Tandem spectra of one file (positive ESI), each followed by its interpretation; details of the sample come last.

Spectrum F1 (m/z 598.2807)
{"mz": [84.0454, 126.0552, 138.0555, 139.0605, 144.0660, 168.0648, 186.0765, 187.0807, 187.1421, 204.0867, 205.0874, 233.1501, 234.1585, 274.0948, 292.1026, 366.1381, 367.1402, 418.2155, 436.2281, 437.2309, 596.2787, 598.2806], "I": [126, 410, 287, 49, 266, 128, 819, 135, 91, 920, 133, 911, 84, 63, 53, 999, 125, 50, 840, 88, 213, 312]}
Ion C24H44N3O14+, likely [M+H]+ of C24H43N3O14; structure open. Confidence 0.97. Observed at 102 s.
Ranked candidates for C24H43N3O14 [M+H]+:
CCC(C)C(NC(=O)C(N)C(C)OC1OC(CO)C(O)C(OC2OC(CO)C(O)C(O)C2O)C1NC(C)=O)C(=O)O (in silico) 0.11
CC(=O)NC1C(OC(C)C(N)C(=O)NC(CC(C)C)C(=O)O)OC(CO)C(O)C1OC1OC(CO)C(O)C(O)C1O (in silico) 0.04
something else 0.85
Annotated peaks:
436.2281 C18H34N3O9+
366.1381 C14H24NO10+
292.1026 C11H18NO8+
233.1501 C10H21N2O4+
204.0867 C8H14NO5+
186.0765 C8H12NO4+
168.0648 C8H10NO3+
144.0660 C6H10NO3+
138.0555 C7H8NO2+
126.0552 C6H8NO2+

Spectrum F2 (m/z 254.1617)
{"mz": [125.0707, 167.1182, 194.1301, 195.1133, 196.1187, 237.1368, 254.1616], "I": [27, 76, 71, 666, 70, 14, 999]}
Ion C11H20N5O2+, likely [M+H]+ of C11H19N5O2; structure open. Confidence 0.96. Observed at 87 s.
Ranked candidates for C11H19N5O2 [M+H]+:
Verpacamide A, NC(N)=NCCCC1NC(=O)C2CCCN2C1=O 0.59
something else 0.41
Annotated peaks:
254.1616 C11H20N5O2+ precursor
195.1133 C10H15N2O2+ (loss of CH5N3)
167.1182 C9H15N2O+ (loss of C2H5N3O)

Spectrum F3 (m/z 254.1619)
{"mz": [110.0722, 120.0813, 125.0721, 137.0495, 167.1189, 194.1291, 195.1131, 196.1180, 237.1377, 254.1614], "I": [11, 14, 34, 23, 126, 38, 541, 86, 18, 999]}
Ion C11H20N5O2+, likely [M+H]+ of C11H19N5O2; structure open. Likely class: Carboxylic acids and derivatives. Confidence 0.94. Observed at 85 s.
Ranked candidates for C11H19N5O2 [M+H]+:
Verpacamide A, NC(N)=NCCCC1NC(=O)C2CCCN2C1=O 0.59
something else 0.41
Annotated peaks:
254.1614 C11H20N5O2+ precursor
195.1131 C10H15N2O2+ (loss of CH5N3)
194.1291 C10H16N3O+ (loss of CH4N2O)
167.1189 C9H15N2O+ (loss of C2H5N3O)

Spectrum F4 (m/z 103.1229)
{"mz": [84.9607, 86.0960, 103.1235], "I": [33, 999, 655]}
Ion C5H15N2+, likely [M+H]+ of C5H14N2; structure open. Likely class: Organonitrogen compounds. Confidence 0.99. Observed at 24 s.
Ranked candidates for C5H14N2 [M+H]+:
Cadaverine, NCCCCCN 0.37
Dimethylaminopropylamine, CN(C)CCCN 0.08
something else 0.55
Annotated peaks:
103.1235 C5H15N2+ precursor
86.0960 C5H12N+ (loss of NH3)

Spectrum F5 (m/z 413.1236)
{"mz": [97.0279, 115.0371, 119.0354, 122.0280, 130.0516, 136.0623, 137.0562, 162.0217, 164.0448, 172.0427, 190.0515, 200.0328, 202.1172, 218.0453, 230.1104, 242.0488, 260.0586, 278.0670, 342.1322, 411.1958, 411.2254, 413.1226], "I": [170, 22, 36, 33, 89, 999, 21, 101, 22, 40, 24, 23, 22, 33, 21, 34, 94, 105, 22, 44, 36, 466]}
Ion C15H21N6O6S+, likely [M+H]+ of C15H20N6O6S; structure open. Confidence 0.94. Observed at 104 s.
Ranked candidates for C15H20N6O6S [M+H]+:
CC(=O)NC(CSCC1OC(n2cnc3c(N)ncnc32)C(O)C1O)C(=O)O (in silico) 0.22
something else 0.78
Annotated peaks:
413.1226 C15H21N6O6S+ precursor
172.0427 C7H10NO2S+
162.0217 C5H8NO3S+
136.0623 C5H6N5+
97.0279 C5H5O2+

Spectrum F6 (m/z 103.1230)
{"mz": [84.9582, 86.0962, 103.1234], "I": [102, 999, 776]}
Ion C5H15N2+, likely [M+H]+ of C5H14N2; structure open. Confidence 0.99. Observed at 26 s.
Ranked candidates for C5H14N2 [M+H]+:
Cadaverine, NCCCCCN 0.17
Dimethylaminopropylamine, CN(C)CCCN 0.05
something else 0.78
Annotated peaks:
103.1234 C5H15N2+ precursor
86.0962 C5H12N+ (loss of NH3)

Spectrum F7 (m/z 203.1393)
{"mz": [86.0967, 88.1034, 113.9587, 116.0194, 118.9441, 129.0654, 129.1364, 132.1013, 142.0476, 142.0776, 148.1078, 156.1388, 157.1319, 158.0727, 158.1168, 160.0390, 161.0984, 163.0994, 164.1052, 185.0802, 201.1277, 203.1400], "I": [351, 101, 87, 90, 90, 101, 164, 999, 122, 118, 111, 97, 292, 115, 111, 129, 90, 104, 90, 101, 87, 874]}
Ion C9H19N2O3+, likely [M+H]+ of C9H18N2O3; structure open. Confidence 0.98. Observed at 94 s.
Ranked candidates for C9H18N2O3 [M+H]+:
Ala-Leu, CC(C)CC(NC(=O)C(C)N)C(=O)O 0.34
Ala-Ile, CCC(C)C(NC(=O)C(C)N)C(=O)O 0.29
2-(3-aminopropanoylamino)-3-methylpentanoic acid, CCC(C)C(NC(=O)CCN)C(=O)O 0.03
something else 0.34
Annotated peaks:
203.1400 C9H19N2O3+ precursor
158.1168 C8H16NO2+ (loss of CH3NO)
132.1013 C6H14NO2+ (loss of C3H5NO)
129.0654 C5H9N2O2+ (loss of C4H10O)
86.0967 C5H12N+

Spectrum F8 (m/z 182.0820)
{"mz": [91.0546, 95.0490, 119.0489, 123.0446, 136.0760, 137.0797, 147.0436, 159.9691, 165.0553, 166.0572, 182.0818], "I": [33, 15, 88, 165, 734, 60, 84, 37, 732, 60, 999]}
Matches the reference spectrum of Tyrosine. Formula C9H11NO3, ion [M+H]+, structure NC(Cc1ccc(O)cc1)C(=O)O. A positional isomer or stereoisomer could give the same spectrum. Observed at 32 s.
Annotated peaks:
182.0818 C9H12NO3+ precursor
165.0553 C9H9O3+ (loss of NH3)
147.0436 C9H7O2+ (loss of H2O + NH3)
136.0760 C8H10NO+ (loss of CH2O2)
123.0446 C7H7O2+ (loss of C2H5NO)
119.0489 C8H7O+ (loss of CH5NO2)
91.0546 C7H7+ (loss of C2H5NO3)

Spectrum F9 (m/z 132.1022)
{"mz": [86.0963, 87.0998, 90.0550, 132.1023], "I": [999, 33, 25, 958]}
Ion C6H14NO2+, likely [M+H]+ of C6H13NO2; structure open. Confidence 0.99. Observed at 25 s.
Ranked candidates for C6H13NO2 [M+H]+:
2-(propylamino)propanoic acid, CCCNC(C)C(=O)O 0.05
Leucine, CC(C)CC(N)C(=O)O 0.05
something else 0.90
Annotated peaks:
132.1023 C6H14NO2+ precursor
86.0963 C5H12N+ (loss of CH2O2)

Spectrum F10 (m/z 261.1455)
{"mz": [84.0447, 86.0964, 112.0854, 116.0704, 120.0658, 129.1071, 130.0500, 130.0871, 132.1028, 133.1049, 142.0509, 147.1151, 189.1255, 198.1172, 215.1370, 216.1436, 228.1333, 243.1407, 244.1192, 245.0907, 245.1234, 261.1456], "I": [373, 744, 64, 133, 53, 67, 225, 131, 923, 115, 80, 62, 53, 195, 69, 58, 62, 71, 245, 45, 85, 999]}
Tentative: gamma-Glutamylleucine (C11H20N2O5, [M+H]+), OC(=O)C(N)CCC(O)=NC(CC(C)C)C(=O)O, or a close isomer. Observed at 111 s.
Annotated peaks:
261.1456 C11H21N2O5+ precursor
244.1192 C11H18NO5+ (loss of NH3)
142.0509 C6H8NO3+
132.1028 C6H14NO2+
130.0500 C5H8NO3+
86.0964 C5H12N+
84.0447 C4H6NO+

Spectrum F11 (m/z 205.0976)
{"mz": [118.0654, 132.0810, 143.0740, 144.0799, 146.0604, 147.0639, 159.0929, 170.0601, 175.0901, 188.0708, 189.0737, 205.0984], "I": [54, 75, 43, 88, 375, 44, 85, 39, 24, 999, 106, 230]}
Tryptophan, C11H12N2O2, [M+H]+, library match (level 2). SMILES NC(Cc1c[nH]c2ccccc12)C(=O)O The isomer O=C(O)CNCc1c[nH]c2ccccc12 fits about as well. Observed at 106 s.
Annotated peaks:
205.0984 C11H13N2O2+ precursor
188.0708 C11H10NO2+ (loss of NH3)
170.0601 C11H8NO+ (loss of H2O + NH3)
146.0604 C9H8NO+ (loss of C2H5NO)
144.0799 C10H10N+ (loss of CH3NO2)
132.0810 C9H10N+ (loss of C2H3NO2)
118.0654 C8H8N+ (loss of C3H5NO2)

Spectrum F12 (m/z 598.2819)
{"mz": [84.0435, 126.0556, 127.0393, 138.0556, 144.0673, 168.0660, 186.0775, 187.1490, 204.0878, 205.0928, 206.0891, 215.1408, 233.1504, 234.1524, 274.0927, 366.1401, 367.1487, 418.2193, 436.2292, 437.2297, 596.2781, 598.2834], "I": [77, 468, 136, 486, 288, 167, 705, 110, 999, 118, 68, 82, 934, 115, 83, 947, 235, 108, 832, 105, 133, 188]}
Ion C24H44N3O14+, likely [M+H]+ of C24H43N3O14; structure open. Confidence 0.97. Observed at 101 s.
Ranked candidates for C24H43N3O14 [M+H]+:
CCC(C)C(NC(=O)C(N)C(C)OC1OC(CO)C(O)C(OC2OC(CO)C(O)C(O)C2O)C1NC(C)=O)C(=O)O (in silico) 0.11
CC(=O)NC1C(OC(C)C(N)C(=O)NC(CC(C)C)C(=O)O)OC(CO)C(O)C1OC1OC(CO)C(O)C(O)C1O (in silico) 0.04
something else 0.85
Annotated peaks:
436.2292 C18H34N3O9+
418.2193 C18H32N3O8+
366.1401 C14H24NO10+
274.0927 C11H16NO7+
233.1504 C10H21N2O4+
204.0878 C8H14NO5+
187.1490 C14H19+
168.0660 C8H10NO3+
144.0673 C9H8N2+•
138.0556 C7H8NO2+
127.0393 C6H7O3+
126.0556 C6H8NO2+
84.0435 C4H6NO+

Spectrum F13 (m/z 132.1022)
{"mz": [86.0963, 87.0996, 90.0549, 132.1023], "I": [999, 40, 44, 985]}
Ion C6H14NO2+, likely [M+H]+ of C6H13NO2; structure open. Confidence 0.99. Observed at 23 s.
Ranked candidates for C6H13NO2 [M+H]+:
2-(propylamino)propanoic acid, CCCNC(C)C(=O)O 0.05
Leucine, CC(C)CC(N)C(=O)O 0.05
something else 0.90
Annotated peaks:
132.1023 C6H14NO2+ precursor
90.0549 C3H8NO2+ (loss of C3H6)
86.0963 C5H12N+ (loss of CH2O2)

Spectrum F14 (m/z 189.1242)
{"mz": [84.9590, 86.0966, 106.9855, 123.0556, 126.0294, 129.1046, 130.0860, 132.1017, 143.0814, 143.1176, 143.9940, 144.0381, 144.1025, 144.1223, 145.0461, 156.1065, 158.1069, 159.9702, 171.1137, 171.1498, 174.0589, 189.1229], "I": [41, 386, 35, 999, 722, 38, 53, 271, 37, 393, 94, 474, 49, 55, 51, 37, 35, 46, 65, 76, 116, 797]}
Ion C8H17N2O3+, likely [M+H]+ of C8H16N2O3; structure open. Likely class: Carboxylic acids and derivatives. Confidence 0.91. Observed at 65 s.
Annotated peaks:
189.1229 C8H17N2O3+ precursor
171.1137 C8H15N2O2+ (loss of H2O)
144.1025 C7H14NO2+ (loss of CH3NO)
143.1176 C7H15N2O+ (loss of CH2O2)
132.1017 C6H14NO2+ (loss of C2H3NO)
130.0860 C6H12NO2+ (loss of C2H5NO)
123.0556 C6H7N2O+ (loss of C2H10O2)
86.0966 C5H12N+

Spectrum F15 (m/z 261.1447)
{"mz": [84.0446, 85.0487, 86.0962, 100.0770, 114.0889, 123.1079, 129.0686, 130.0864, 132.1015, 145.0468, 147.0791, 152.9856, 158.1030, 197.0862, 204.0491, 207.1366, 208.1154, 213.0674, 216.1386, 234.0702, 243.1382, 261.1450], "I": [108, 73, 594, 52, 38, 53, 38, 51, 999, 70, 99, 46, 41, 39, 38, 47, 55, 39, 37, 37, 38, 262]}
Ion C11H21N2O5+, likely [M+H]+ of C11H20N2O5; structure open. Confidence 0.91. Observed at 38 s.
Ranked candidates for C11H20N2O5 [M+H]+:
gamma-Glutamylleucine, CC(C)CC(NC(=O)CCC(N)C(=O)O)C(=O)O 0.10
gamma-Glu-Ile, CCC(C)C(NC(=O)CCC(N)C(=O)O)C(=O)O 0.09
something else 0.81
Annotated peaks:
261.1450 C11H21N2O5+ precursor
132.1015 C6H14NO2+
130.0864 C6H12NO2+
86.0962 C5H12N+
84.0446 C4H6NO+

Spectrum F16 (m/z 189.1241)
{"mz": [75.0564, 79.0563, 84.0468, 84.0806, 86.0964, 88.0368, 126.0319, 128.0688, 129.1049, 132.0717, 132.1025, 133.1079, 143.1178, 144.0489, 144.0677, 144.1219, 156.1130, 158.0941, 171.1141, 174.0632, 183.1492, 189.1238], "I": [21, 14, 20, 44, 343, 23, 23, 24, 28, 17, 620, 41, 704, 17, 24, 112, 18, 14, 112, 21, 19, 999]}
[M+H]+, C8H16N2O3, CC(C)CC(NC(=O)CN)C(=O)O, Gly-Leu [level 2] Stereochemistry is not determined. Observed at 90 s.
Annotated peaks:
189.1238 C8H17N2O3+ precursor
143.1178 C7H15N2O+ (loss of CH2O2)
132.1025 C6H14NO2+ (loss of C2H3NO)
86.0964 C5H12N+

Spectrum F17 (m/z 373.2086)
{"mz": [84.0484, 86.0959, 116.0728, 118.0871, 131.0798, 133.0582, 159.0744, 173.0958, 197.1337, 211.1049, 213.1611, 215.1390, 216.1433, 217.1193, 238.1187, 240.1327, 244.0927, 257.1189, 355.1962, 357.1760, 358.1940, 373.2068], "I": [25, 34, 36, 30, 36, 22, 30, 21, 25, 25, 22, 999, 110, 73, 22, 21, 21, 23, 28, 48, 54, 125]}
Ion C16H29N4O6+, likely [M+H]+ of C16H28N4O6; structure open. Confidence 0.90. Observed at 110 s.
Ranked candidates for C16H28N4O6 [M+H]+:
CC(N)C(=O)NC(CO)C(=O)N1CCCC1C(=O)NC(C(=O)O)C(C)C (in silico) 0.07
CC(C)C(NC(=O)C1CCCN1C(=O)C(NC(=O)CN)C(C)O)C(=O)O (in silico) 0.04
CC(NC(=O)C(N)CO)C(=O)N1CCCC1C(=O)NC(C(=O)O)C(C)C (in silico) 0.04
something else 0.85
Annotated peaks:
373.2068 C16H29N4O6+ precursor
357.1760 C15H25N4O6+ (loss of CH4)
217.1193 C9H17N2O4+
215.1390 C10H19N2O3+

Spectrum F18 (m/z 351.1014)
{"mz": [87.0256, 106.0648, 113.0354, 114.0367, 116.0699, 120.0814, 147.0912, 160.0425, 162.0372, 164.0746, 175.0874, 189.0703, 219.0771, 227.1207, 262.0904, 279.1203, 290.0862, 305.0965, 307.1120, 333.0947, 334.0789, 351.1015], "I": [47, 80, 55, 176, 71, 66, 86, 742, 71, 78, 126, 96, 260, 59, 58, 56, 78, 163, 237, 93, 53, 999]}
Ion C16H19N2O5S+, likely [M+H]+ of C16H18N2O5S; structure open. Confidence 0.96. Observed at 117 s.
Ranked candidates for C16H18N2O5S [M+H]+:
CC1(C)SC2C(NC(=O)C(O)c3ccccc3)C(=O)N2C1C(=O)O 0.10
something else 0.90
Annotated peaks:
351.1015 C16H19N2O5S+ precursor
307.1120 C15H19N2O3S+ (loss of CO2)
305.0965 C15H17N2O3S+ (loss of CH2O2)
290.0862 C15H16NO3S+ (loss of CH3NO2)
262.0904 C14H16NO2S+ (loss of C2H3NO3)
219.0771 C11H11N2O3+
175.0874 C10H11N2O+
164.0746 C6H14NO2S+
162.0372 C9H8NS+
160.0425 C6H10NO2S+
147.0912 C9H11N2+
120.0814 C8H10N+
116.0699 C5H10NO2+
114.0367 C5H8NS+
113.0354 C4H5N2O2+
106.0648 C7H8N+
87.0256 C4H7S+

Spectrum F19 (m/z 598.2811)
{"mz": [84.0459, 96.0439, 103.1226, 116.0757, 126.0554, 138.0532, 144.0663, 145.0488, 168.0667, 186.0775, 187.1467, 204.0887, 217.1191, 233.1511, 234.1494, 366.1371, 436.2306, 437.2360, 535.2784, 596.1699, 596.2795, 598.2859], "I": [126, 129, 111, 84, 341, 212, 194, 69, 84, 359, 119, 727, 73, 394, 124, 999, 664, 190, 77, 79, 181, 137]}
Ion C24H44N3O14+, likely [M+H]+ of C24H43N3O14; structure open. Confidence 0.94. Observed at 90 s.
Ranked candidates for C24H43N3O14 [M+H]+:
CCC(C)C(NC(=O)C(N)C(C)OC1OC(CO)C(O)C(OC2OC(CO)C(O)C(O)C2O)C1NC(C)=O)C(=O)O (in silico) 0.11
CC(=O)NC1C(OC(C)C(N)C(=O)NC(CC(C)C)C(=O)O)OC(CO)C(O)C1OC1OC(CO)C(O)C(O)C1O (in silico) 0.04
something else 0.85
Annotated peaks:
366.1371 C9H24N3O12+
234.1494 C14H20NO2+
233.1511 C13H19N3O+•
217.1191 C9H17N2O4+
204.0887 C11H12N2O2+•
145.0488 C6H9O4+
144.0663 C6H10NO3+
126.0554 C6H8NO2+
103.1226 C5H15N2+
96.0439 C5H6NO+

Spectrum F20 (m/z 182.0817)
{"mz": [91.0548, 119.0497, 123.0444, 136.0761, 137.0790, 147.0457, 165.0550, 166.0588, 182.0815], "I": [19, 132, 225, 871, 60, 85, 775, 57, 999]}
Neutral formula C9H11NO3 ([M+H]+); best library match Tyrosine, SMILES NC(Cc1ccc(O)cc1)C(=O)O. Observed at 35 s.
Annotated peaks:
182.0815 C9H12NO3+ precursor
165.0550 C9H9O3+ (loss of NH3)
136.0761 C8H10NO+ (loss of CH2O2)
123.0444 C7H7O2+ (loss of C2H5NO)
119.0497 C8H7O+ (loss of CH5NO2)

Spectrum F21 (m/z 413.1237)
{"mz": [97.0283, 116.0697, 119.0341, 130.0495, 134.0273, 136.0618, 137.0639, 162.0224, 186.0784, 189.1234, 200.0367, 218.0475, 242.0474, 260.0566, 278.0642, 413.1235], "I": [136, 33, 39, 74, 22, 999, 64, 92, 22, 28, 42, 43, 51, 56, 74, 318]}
Ion C15H21N6O6S+, likely [M+H]+ of C15H20N6O6S; structure open. Likely class: 5'-deoxyribonucleosides. Confidence 0.95. Observed at 102 s.
Ranked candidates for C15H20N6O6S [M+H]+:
CC(=O)NC(CSCC1OC(n2cnc3c(N)ncnc32)C(O)C1O)C(=O)O (in silico) 0.22
something else 0.78
Annotated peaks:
413.1235 C15H21N6O6S+ precursor
242.0474 C10H12NO4S+
162.0224 C5H8NO3S+
136.0618 C5H6N5+
130.0495 C5H8NO3+
97.0283 C5H5O2+

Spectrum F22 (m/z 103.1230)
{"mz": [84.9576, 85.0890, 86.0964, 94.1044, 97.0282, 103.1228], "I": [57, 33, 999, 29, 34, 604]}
Ion C5H15N2+, likely [M+H]+ of C5H14N2; structure open. Confidence 0.99. Observed at 27 s.
Ranked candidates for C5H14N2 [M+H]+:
Cadaverine, NCCCCCN 0.37
Dimethylaminopropylamine, CN(C)CCCN 0.06
N-Methylputrescine, CNCCCCN 0.03
something else 0.54
Annotated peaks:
103.1228 C5H15N2+ precursor
86.0964 C5H12N+ (loss of NH3)

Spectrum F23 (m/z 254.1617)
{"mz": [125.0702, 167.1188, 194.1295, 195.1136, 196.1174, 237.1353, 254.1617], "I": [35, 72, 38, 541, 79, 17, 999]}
Ion C11H20N5O2+, likely [M+H]+ of C11H19N5O2; structure open. Confidence 0.97. Observed at 93 s.
Ranked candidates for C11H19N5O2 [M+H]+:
Verpacamide A, NC(N)=NCCCC1NC(=O)C2CCCN2C1=O 0.59
something else 0.41
Annotated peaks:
254.1617 C11H20N5O2+ precursor
195.1136 C10H15N2O2+ (loss of CH5N3)
194.1295 C10H16N3O+ (loss of CH4N2O)
167.1188 C9H15N2O+ (loss of C2H5N3O)
125.0702 C6H9N2O+

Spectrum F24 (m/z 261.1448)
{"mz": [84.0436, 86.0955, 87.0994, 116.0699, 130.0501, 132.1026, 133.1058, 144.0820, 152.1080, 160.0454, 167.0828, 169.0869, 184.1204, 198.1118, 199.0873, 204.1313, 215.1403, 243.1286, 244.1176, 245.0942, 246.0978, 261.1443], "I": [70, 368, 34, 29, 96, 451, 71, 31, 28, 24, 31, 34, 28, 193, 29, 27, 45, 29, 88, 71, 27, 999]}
[M+H]+ of C11H20N2O5. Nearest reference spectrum gamma-Glutamylleucine, CC(C)CC(N=C(O)CCC(N)C(=O)O)C(=O)O; the fit is partial, so an isomer is as likely. Observed at 114 s.
Annotated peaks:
261.1443 C11H21N2O5+ precursor
244.1176 C11H18NO5+ (loss of NH3)
198.1118 C10H16NO3+ (loss of CH5NO2)
169.0869 C9H13O3+ (loss of C2H8N2O2)
132.1026 C6H14NO2+
130.0501 C5H8NO3+
86.0955 C5H12N+
84.0436 C4H6NO+

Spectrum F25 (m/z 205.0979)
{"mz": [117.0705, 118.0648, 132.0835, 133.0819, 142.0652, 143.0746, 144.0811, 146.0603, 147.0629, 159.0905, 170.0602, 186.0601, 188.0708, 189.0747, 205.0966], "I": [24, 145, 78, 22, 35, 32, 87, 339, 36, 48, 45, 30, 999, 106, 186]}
Tryptophan, C11H12N2O2, [M+H]+, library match (level 2). SMILES NC(Cc1c[nH]c2ccccc12)C(=O)O Ambiguous: O=C(O)CNCc1c[nH]c2ccccc12 fits too. Observed at 105 s.
Annotated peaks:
205.0966 C11H13N2O2+ precursor
188.0708 C11H10NO2+ (loss of NH3)
170.0602 C11H8NO+ (loss of H2O + NH3)
146.0603 C9H8NO+ (loss of C2H5NO)
144.0811 C10H10N+ (loss of CH3NO2)
142.0652 C10H8N+ (loss of CH5NO2)
118.0648 C8H8N+ (loss of C3H5NO2)

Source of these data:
Sample origin: Mus musculus
MS platform: maXis
Preparation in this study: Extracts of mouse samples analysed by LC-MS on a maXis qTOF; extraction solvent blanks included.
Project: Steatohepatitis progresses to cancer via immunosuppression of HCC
